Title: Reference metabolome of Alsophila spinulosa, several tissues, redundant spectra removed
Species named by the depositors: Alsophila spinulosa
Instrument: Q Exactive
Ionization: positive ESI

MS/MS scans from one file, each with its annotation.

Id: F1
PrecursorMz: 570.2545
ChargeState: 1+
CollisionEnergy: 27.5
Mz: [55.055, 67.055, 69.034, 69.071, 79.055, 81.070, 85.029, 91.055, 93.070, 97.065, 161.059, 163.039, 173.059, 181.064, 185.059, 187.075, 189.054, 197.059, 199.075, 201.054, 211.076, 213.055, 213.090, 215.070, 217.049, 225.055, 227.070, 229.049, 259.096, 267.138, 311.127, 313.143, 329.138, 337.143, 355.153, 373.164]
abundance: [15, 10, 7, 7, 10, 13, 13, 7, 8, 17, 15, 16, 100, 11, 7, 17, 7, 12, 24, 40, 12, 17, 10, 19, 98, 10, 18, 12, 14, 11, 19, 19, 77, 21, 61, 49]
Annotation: C27H40NO12+; most likely C27H36O12 as [M+NH4]+. No structure assigned.
Assigned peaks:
  55.055 C4H7+
  67.055 C5H7+
  69.034 C4H5O+
  69.071 C5H9+
  79.055 C6H7+
  81.070 C6H9+
  85.029 C4H5O2+
  91.055 C7H7+
  93.070 C7H9+
  97.065 C6H9O+
  161.059 C10H9O2+
  163.039 C9H7O3+
  173.059 C11H9O2+
  181.064 C13H9O+
  185.059 C12H9O2+
  187.075 C12H11O2+
  189.054 C11H9O3+
  197.059 C13H9O2+
  199.075 C13H11O2+
  201.054 C12H9O3+
  211.076 C14H11O2+
  213.055 C13H9O3+
  213.090 C14H13O2+
  215.070 C13H11O3+
  217.049 C12H9O4+
  225.055 C14H9O3+
  227.070 C14H11O3+
  229.049 C13H9O4+
  259.096 C15H15O4+
  267.138 C18H19O2+
  311.127 C19H19O4+
  313.143 C19H21O4+
  329.138 C19H21O5+
  373.164 C21H25O6+

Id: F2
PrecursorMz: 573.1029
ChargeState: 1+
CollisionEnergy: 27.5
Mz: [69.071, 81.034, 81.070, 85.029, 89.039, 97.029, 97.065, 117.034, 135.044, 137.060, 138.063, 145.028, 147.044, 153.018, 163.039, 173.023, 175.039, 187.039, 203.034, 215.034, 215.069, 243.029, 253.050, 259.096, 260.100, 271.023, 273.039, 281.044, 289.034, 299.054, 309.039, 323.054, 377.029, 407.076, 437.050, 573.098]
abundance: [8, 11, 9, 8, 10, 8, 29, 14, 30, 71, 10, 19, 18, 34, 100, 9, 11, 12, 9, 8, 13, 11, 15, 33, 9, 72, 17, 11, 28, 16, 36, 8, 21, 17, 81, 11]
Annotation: C30H21O12+; most likely C30H20O12 as [M+H]+. No structure assigned. Class: Flavonoids.
Assigned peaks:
  81.034 C5H5O+
  81.070 C6H9+
  85.029 C4H5O2+
  89.039 C7H5+
  97.029 C5H5O2+
  97.065 C6H9O+
  117.034 C8H5O+
  135.044 C8H7O2+
  137.060 C8H9O2+
  145.028 C9H5O2+
  147.044 C9H7O2+
  153.018 C7H5O4+
  163.039 C9H7O3+
  175.039 C10H7O3+
  187.039 C11H7O3+
  203.034 C11H7O4+
  215.034 C12H7O4+
  243.029 C13H7O5+
  253.050 C15H9O4+
  273.039 C14H9O6+
  281.044 C16H9O5+
  289.034 C14H9O7+
  299.054 C16H11O6+
  309.039 C17H9O6+
  407.076 C22H15O8+
  437.050 C22H13O10+
  573.098 C30H21O12+ precursor

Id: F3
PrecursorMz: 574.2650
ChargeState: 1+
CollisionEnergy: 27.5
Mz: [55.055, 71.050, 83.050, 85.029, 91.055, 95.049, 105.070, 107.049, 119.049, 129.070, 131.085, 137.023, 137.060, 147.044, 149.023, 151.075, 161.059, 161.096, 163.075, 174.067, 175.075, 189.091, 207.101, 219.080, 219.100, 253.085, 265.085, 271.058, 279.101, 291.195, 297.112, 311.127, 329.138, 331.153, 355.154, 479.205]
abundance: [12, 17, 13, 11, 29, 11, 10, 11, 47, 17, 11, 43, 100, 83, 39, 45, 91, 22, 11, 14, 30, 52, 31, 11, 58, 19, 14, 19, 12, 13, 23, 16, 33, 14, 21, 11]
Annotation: C30H40NO10+; most likely C30H36O10 as [M+NH4]+. No structure assigned.
Structure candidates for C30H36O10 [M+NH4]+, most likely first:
  0.38 COc1cc(C(O)C(CO)Oc2ccc(C3Oc4c(OC)cc(CCCO)cc4C3CO)cc2OC)ccc1O
  0.62 something else
Assigned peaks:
  55.055 C4H7+
  71.050 C4H7O+
  83.050 C5H7O+
  85.029 C4H5O2+
  91.055 C7H7+
  95.049 C6H7O+
  105.070 C8H9+
  107.049 C7H7O+
  119.049 C8H7O+
  129.070 C10H9+
  131.085 C10H11+
  137.023 C7H5O3+
  137.060 C8H9O2+
  147.044 C9H7O2+
  149.023 C8H5O3+
  151.075 C9H11O2+
  161.059 C10H9O2+
  161.096 C11H13O+
  163.075 C10H11O2+
  174.067 C11H10O2+•
  175.075 C11H11O2+
  189.091 C12H13O2+
  207.101 C12H15O3+
  219.080 C16H11O+
  253.085 C16H13O3+
  265.085 C17H13O3+
  279.101 C18H15O3+
  291.195 C18H27O3+
  297.112 C18H17O4+
  311.127 C19H19O4+
  329.138 C19H21O5+
  331.153 C19H23O5+
  355.154 C21H23O5+

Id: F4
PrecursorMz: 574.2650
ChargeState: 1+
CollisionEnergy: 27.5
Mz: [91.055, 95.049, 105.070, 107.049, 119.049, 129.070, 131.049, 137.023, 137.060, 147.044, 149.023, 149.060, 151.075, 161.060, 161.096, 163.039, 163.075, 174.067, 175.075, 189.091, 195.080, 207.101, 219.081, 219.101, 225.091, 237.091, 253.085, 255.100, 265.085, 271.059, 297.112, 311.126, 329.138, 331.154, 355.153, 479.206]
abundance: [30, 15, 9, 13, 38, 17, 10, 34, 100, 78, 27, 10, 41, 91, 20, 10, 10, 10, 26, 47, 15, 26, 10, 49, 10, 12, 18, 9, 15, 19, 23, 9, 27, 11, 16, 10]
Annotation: C30H40NO10+; most likely C30H36O10 as [M+NH4]+. No structure assigned.
Structure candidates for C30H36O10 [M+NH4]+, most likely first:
  0.38 COc1cc(C(O)C(CO)Oc2ccc(C3Oc4c(OC)cc(CCCO)cc4C3CO)cc2OC)ccc1O
  0.62 something else
Assigned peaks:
  91.055 C7H7+
  95.049 C6H7O+
  105.070 C8H9+
  107.049 C7H7O+
  119.049 C8H7O+
  129.070 C10H9+
  131.049 C9H7O+
  137.023 C7H5O3+
  137.060 C8H9O2+
  147.044 C9H7O2+
  149.023 C8H5O3+
  149.060 C9H9O2+
  151.075 C9H11O2+
  161.060 C10H9O2+
  161.096 C11H13O+
  163.039 C9H7O3+
  163.075 C10H11O2+
  174.067 C11H10O2+•
  175.075 C11H11O2+
  189.091 C12H13O2+
  195.080 C14H11O+
  207.101 C12H15O3+
  219.081 C16H11O+
  225.091 C15H13O2+
  237.091 C16H13O2+
  253.085 C16H13O3+
  265.085 C17H13O3+
  297.112 C18H17O4+
  329.138 C19H21O5+
  331.154 C19H23O5+
  479.206 C28H31O7+ (C2H9NO3 lost)

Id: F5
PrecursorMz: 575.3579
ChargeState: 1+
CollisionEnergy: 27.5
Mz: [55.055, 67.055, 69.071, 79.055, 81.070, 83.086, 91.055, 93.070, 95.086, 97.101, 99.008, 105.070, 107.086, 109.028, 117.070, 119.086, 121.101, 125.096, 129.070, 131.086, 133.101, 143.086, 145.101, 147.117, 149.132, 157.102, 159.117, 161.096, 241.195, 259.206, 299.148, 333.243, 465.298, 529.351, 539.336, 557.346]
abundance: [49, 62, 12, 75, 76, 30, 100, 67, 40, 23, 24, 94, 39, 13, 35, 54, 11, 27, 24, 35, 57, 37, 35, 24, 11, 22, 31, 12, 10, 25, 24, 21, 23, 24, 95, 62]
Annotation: The ion is best explained as C33H51O8+.
Assigned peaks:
  55.055 C4H7+
  67.055 C5H7+
  69.071 C5H9+
  79.055 C6H7+
  81.070 C6H9+
  83.086 C6H11+
  91.055 C7H7+
  93.070 C7H9+
  95.086 C7H11+
  97.101 C7H13+
  99.008 C4H3O3+
  105.070 C8H9+
  107.086 C8H11+
  109.028 C6H5O2+
  117.070 C9H9+
  119.086 C9H11+
  121.101 C9H13+
  125.096 C8H13O+
  129.070 C10H9+
  131.086 C10H11+
  133.101 C10H13+
  143.086 C11H11+
  145.101 C11H13+
  147.117 C11H15+
  149.132 C11H17+
  157.102 C12H13+
  159.117 C12H15+
  161.096 C11H13O+
  241.195 C18H25+
  259.206 C18H27O+
  299.148 C15H23O6+
  333.243 C21H33O3+
  529.351 C32H49O6+ (CH2O2 lost)
  539.336 C33H47O6+ (2 H2O lost)

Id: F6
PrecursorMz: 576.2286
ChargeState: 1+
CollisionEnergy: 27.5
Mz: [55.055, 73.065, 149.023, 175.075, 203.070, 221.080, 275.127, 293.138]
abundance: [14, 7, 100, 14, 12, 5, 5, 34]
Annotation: C25H38NO14+; most likely C25H34O14 as [M+NH4]+. No structure assigned.
Assigned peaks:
  55.055 C4H7+
  73.065 C4H9O+
  149.023 C8H5O3+
  175.075 C11H11O2+
  203.070 C12H11O3+
  221.080 C12H13O4+
  275.127 C16H19O4+
  293.138 C16H21O5+

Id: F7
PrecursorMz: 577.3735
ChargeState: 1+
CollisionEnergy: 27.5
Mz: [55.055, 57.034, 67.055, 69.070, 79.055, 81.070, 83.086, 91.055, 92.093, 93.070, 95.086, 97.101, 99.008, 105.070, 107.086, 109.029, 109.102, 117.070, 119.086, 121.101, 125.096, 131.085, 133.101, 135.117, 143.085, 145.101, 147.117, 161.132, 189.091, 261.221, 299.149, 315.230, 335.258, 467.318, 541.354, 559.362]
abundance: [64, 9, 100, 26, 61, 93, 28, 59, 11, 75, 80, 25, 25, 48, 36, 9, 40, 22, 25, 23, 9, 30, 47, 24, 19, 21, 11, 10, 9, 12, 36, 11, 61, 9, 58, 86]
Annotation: Ion formula C33H53O8+; adduct and structure open.
Assigned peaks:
  55.055 C4H7+
  57.034 C3H5O+
  67.055 C5H7+
  69.070 C5H9+
  79.055 C6H7+
  81.070 C6H9+
  83.086 C6H11+
  91.055 C7H7+
  93.070 C7H9+
  95.086 C7H11+
  97.101 C7H13+
  99.008 C4H3O3+
  105.070 C8H9+
  107.086 C8H11+
  109.029 C6H5O2+
  109.102 C8H13+
  117.070 C9H9+
  119.086 C9H11+
  121.101 C9H13+
  125.096 C8H13O+
  131.085 C10H11+
  133.101 C10H13+
  135.117 C10H15+
  143.085 C11H11+
  145.101 C11H13+
  147.117 C11H15+
  161.132 C12H17+
  189.091 C12H13O2+
  261.221 C18H29O+
  299.149 C15H23O6+
  335.258 C21H35O3+
  541.354 C33H49O6+ (2 H2O lost)
  559.362 C33H51O7+ (H2O lost)

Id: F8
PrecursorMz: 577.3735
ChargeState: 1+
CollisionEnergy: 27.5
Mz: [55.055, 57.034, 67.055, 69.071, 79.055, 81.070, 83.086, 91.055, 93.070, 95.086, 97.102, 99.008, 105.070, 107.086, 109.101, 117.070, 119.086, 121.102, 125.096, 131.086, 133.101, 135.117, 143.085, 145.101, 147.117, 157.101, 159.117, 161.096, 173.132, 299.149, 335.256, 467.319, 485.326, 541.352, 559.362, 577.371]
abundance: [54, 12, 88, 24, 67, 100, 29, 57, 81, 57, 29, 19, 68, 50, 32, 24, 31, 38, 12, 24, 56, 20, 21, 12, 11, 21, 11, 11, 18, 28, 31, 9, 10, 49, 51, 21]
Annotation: Ion formula C33H53O8+; adduct and structure open.
Assigned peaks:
  55.055 C4H7+
  57.034 C3H5O+
  67.055 C5H7+
  69.071 C5H9+
  79.055 C6H7+
  81.070 C6H9+
  83.086 C6H11+
  91.055 C7H7+
  93.070 C7H9+
  95.086 C7H11+
  97.102 C7H13+
  99.008 C4H3O3+
  105.070 C8H9+
  107.086 C8H11+
  109.101 C8H13+
  117.070 C9H9+
  119.086 C9H11+
  121.102 C9H13+
  125.096 C8H13O+
  131.086 C10H11+
  133.101 C10H13+
  135.117 C10H15+
  143.085 C11H11+
  145.101 C11H13+
  147.117 C11H15+
  157.101 C12H13+
  159.117 C12H15+
  161.096 C11H13O+
  173.132 C13H17+
  299.149 C15H23O6+
  485.326 C30H45O5+ (C3H8O3 lost)
  541.352 C33H49O6+ (2 H2O lost)
  559.362 C33H51O7+ (H2O lost)
  577.371 C33H53O8+ precursor

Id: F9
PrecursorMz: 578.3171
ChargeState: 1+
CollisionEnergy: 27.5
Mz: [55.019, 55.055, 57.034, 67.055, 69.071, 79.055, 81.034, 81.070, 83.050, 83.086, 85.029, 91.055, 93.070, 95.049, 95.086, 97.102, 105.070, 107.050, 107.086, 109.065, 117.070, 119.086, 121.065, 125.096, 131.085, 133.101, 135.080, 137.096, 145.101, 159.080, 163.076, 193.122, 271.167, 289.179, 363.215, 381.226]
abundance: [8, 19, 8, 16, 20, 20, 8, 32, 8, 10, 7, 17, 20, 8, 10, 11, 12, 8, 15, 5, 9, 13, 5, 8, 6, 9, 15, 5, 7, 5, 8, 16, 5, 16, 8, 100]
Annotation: C27H48NO12+; most likely C27H44O12 as [M+NH4]+. No structure assigned.
Assigned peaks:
  55.019 C3H3O+
  55.055 C4H7+
  57.034 C3H5O+
  67.055 C5H7+
  69.071 C5H9+
  79.055 C6H7+
  81.034 C5H5O+
  81.070 C6H9+
  83.050 C5H7O+
  83.086 C6H11+
  85.029 C4H5O2+
  91.055 C7H7+
  93.070 C7H9+
  95.049 C6H7O+
  95.086 C7H11+
  97.102 C7H13+
  105.070 C8H9+
  107.050 C7H7O+
  107.086 C8H11+
  109.065 C7H9O+
  117.070 C9H9+
  119.086 C9H11+
  121.065 C8H9O+
  125.096 C8H13O+
  131.085 C10H11+
  133.101 C10H13+
  135.080 C9H11O+
  137.096 C9H13O+
  145.101 C11H13+
  159.080 C11H11O+
  163.076 C10H11O2+
  193.122 C12H17O2+
  289.179 C18H25O3+
  381.226 C21H33O6+

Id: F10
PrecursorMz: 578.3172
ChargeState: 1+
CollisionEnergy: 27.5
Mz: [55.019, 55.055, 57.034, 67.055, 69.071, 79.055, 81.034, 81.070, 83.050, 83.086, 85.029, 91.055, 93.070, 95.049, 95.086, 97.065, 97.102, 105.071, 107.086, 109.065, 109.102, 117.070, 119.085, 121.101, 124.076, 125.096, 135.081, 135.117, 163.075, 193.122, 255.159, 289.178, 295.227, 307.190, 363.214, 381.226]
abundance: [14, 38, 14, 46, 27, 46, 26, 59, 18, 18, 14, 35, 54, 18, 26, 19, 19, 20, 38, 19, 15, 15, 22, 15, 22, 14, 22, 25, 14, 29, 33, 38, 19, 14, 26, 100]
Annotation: Ion formula C27H48NO12+; adduct and structure open.
Assigned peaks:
  55.019 C3H3O+
  55.055 C4H7+
  57.034 C3H5O+
  67.055 C5H7+
  69.071 C5H9+
  79.055 C6H7+
  81.034 C5H5O+
  81.070 C6H9+
  83.050 C5H7O+
  83.086 C6H11+
  85.029 C4H5O2+
  91.055 C7H7+
  93.070 C7H9+
  95.049 C6H7O+
  95.086 C7H11+
  97.065 C6H9O+
  97.102 C7H13+
  105.071 C8H9+
  107.086 C8H11+
  109.065 C7H9O+
  109.102 C8H13+
  117.070 C9H9+
  119.085 C9H11+
  121.101 C9H13+
  125.096 C8H13O+
  135.081 C9H11O+
  135.117 C10H15+
  163.075 C10H11O2+
  193.122 C12H17O2+
  255.159 C14H23O4+
  295.227 C18H31O3+
  307.190 C18H27O4+
  381.226 C21H33O6+

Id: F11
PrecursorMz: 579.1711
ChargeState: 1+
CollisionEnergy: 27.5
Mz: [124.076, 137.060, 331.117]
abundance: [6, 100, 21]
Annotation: C27H31O14+; most likely C27H30O14 as [M+H]+. No structure assigned.
Assigned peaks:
  137.060 C8H9O2+
  331.117 C18H19O6+

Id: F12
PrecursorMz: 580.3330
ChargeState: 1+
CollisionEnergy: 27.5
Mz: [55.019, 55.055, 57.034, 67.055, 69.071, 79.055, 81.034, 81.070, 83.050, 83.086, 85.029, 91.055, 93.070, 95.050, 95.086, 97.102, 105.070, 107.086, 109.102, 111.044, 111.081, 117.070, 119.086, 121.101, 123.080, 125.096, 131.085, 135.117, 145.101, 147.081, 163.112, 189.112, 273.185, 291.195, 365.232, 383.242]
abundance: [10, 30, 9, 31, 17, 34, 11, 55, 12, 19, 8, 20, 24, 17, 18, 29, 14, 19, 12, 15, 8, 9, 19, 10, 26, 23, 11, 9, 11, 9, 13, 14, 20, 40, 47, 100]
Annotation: C27H50NO12+; most likely C27H46O12 as [M+NH4]+. No structure assigned.
Assigned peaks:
  55.019 C3H3O+
  55.055 C4H7+
  57.034 C3H5O+
  67.055 C5H7+
  69.071 C5H9+
  79.055 C6H7+
  81.034 C5H5O+
  81.070 C6H9+
  83.050 C5H7O+
  83.086 C6H11+
  85.029 C4H5O2+
  91.055 C7H7+
  93.070 C7H9+
  95.050 C6H7O+
  95.086 C7H11+
  97.102 C7H13+
  105.070 C8H9+
  107.086 C8H11+
  109.102 C8H13+
  111.044 C6H7O2+
  111.081 C7H11O+
  117.070 C9H9+
  119.086 C9H11+
  121.101 C9H13+
  123.080 C8H11O+
  125.096 C8H13O+
  131.085 C10H11+
  135.117 C10H15+
  145.101 C11H13+
  147.081 C10H11O+
  163.112 C11H15O+
  189.112 C9H17O4+
  273.185 C18H25O2+
  291.195 C18H27O3+
  383.242 C21H35O6+

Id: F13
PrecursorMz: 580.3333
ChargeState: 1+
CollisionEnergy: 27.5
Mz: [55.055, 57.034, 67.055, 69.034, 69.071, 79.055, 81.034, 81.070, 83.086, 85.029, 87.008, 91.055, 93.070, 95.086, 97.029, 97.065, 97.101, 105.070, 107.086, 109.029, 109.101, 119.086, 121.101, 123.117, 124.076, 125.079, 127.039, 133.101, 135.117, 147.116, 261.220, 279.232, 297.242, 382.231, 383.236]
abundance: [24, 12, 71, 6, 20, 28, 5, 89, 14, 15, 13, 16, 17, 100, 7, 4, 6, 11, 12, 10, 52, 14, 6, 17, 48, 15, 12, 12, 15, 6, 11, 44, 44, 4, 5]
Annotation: Ion formula C27H50NO12+; adduct and structure open.
Assigned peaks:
  55.055 C4H7+
  57.034 C3H5O+
  67.055 C5H7+
  69.034 C4H5O+
  69.071 C5H9+
  79.055 C6H7+
  81.034 C5H5O+
  81.070 C6H9+
  83.086 C6H11+
  85.029 C4H5O2+
  87.008 C3H3O3+
  91.055 C7H7+
  93.070 C7H9+
  95.086 C7H11+
  97.029 C5H5O2+
  97.065 C6H9O+
  97.101 C7H13+
  105.070 C8H9+
  107.086 C8H11+
  109.029 C6H5O2+
  109.101 C8H13+
  119.086 C9H11+
  121.101 C9H13+
  123.117 C9H15+
  127.039 C6H7O3+
  133.101 C10H13+
  135.117 C10H15+
  147.116 C11H15+
  279.232 C18H31O2+
  297.242 C18H33O3+

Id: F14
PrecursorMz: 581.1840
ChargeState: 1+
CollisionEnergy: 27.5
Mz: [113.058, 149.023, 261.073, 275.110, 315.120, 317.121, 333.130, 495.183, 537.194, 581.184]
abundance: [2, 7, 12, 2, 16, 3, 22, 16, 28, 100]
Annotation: C25H34NaO14+; most likely C25H34O14 as [M+Na]+. No structure assigned.
Assigned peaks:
  113.058 C4H10NaO2+
  149.023 C8H5O3+
  261.073 C12H14NaO5+
  275.110 C10H20NaO7+
  315.120 C16H20NaO5+
  317.121 C12H22NaO8+
  333.130 C16H22NaO6+
  495.183 C22H32NaO11+ (C3H2O3 lost)
  537.194 C24H34NaO12+ (CO2 lost)
  581.184 C25H34NaO14+ precursor

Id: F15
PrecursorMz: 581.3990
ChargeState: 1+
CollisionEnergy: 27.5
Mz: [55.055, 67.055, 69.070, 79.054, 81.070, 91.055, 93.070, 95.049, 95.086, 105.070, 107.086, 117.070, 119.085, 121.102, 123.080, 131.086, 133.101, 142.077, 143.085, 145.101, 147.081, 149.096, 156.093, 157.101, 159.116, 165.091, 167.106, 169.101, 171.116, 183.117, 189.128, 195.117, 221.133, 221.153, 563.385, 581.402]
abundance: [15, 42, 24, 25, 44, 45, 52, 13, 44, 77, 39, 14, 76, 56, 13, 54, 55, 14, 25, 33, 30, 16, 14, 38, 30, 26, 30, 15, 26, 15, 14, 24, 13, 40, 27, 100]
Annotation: C40H53O3+; most likely C40H52O3 as [M+H]+. No structure assigned.
Assigned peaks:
  55.055 C4H7+
  67.055 C5H7+
  69.070 C5H9+
  79.054 C6H7+
  81.070 C6H9+
  91.055 C7H7+
  93.070 C7H9+
  95.049 C6H7O+
  95.086 C7H11+
  105.070 C8H9+
  107.086 C8H11+
  117.070 C9H9+
  119.085 C9H11+
  121.102 C9H13+
  123.080 C8H11O+
  131.086 C10H11+
  133.101 C10H13+
  142.077 C11H10+•
  143.085 C11H11+
  145.101 C11H13+
  147.081 C10H11O+
  149.096 C10H13O+
  156.093 C12H12+•
  157.101 C12H13+
  159.116 C12H15+
  165.091 C10H13O2+
  167.106 C10H15O2+
  169.101 C13H13+
  171.116 C13H15+
  183.117 C14H15+
  189.128 C13H17O+
  195.117 C15H15+
  221.133 C17H17+
  221.153 C14H21O2+
  581.402 C40H53O3+ precursor

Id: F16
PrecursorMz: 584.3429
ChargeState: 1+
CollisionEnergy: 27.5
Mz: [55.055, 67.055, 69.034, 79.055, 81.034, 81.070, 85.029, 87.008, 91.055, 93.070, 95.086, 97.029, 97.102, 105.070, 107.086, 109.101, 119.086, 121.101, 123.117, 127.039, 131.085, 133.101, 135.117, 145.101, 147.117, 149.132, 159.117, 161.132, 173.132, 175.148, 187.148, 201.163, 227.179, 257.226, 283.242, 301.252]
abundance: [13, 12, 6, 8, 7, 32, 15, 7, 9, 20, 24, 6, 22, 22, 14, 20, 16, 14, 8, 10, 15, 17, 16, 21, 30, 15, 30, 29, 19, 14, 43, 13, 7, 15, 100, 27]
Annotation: C30H50NO10+; most likely C30H46O10 as [M+NH4]+. No structure assigned. Class: Steroids and steroid derivatives.
Assigned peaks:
  55.055 C4H7+
  67.055 C5H7+
  69.034 C4H5O+
  79.055 C6H7+
  81.034 C5H5O+
  81.070 C6H9+
  85.029 C4H5O2+
  87.008 C3H3O3+
  91.055 C7H7+
  93.070 C7H9+
  95.086 C7H11+
  97.029 C5H5O2+
  97.102 C7H13+
  105.070 C8H9+
  107.086 C8H11+
  109.101 C8H13+
  119.086 C9H11+
  121.101 C9H13+
  123.117 C9H15+
  127.039 C6H7O3+
  131.085 C10H11+
  133.101 C10H13+
  135.117 C10H15+
  145.101 C11H13+
  147.117 C11H15+
  149.132 C11H17+
  159.117 C12H15+
  161.132 C12H17+
  173.132 C13H17+
  175.148 C13H19+
  187.148 C14H19+
  201.163 C15H21+
  227.179 C17H23+
  257.226 C19H29+
  283.242 C21H31+
  301.252 C21H33O+

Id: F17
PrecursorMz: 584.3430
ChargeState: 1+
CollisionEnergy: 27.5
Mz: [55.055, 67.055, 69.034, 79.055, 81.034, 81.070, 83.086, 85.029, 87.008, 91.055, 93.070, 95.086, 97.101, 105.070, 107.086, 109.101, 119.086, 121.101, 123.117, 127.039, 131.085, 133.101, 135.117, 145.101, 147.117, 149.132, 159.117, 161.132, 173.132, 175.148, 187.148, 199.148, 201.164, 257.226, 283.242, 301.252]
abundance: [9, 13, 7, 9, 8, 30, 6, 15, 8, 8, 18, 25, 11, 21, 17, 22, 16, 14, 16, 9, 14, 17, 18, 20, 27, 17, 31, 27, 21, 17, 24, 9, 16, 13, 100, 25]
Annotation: C30H50NO10+; most likely C30H46O10 as [M+NH4]+. No structure assigned. Class: Steroids and steroid derivatives.
Assigned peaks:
  55.055 C4H7+
  67.055 C5H7+
  69.034 C4H5O+
  79.055 C6H7+
  81.034 C5H5O+
  81.070 C6H9+
  83.086 C6H11+
  85.029 C4H5O2+
  87.008 C3H3O3+
  91.055 C7H7+
  93.070 C7H9+
  95.086 C7H11+
  97.101 C7H13+
  105.070 C8H9+
  107.086 C8H11+
  109.101 C8H13+
  119.086 C9H11+
  121.101 C9H13+
  123.117 C9H15+
  127.039 C6H7O3+
  131.085 C10H11+
  133.101 C10H13+
  135.117 C10H15+
  145.101 C11H13+
  147.117 C11H15+
  149.132 C11H17+
  159.117 C12H15+
  161.132 C12H17+
  173.132 C13H17+
  175.148 C13H19+
  187.148 C14H19+
  199.148 C15H19+
  201.164 C15H21+
  257.226 C19H29+
  283.242 C21H31+
  301.252 C21H33O+

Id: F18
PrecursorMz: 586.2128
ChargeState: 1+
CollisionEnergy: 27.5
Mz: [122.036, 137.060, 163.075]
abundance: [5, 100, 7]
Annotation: C26H36NO14+; most likely C26H32O14 as [M+NH4]+. No structure assigned.
Assigned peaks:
  137.060 C8H9O2+
  163.075 C10H11O2+
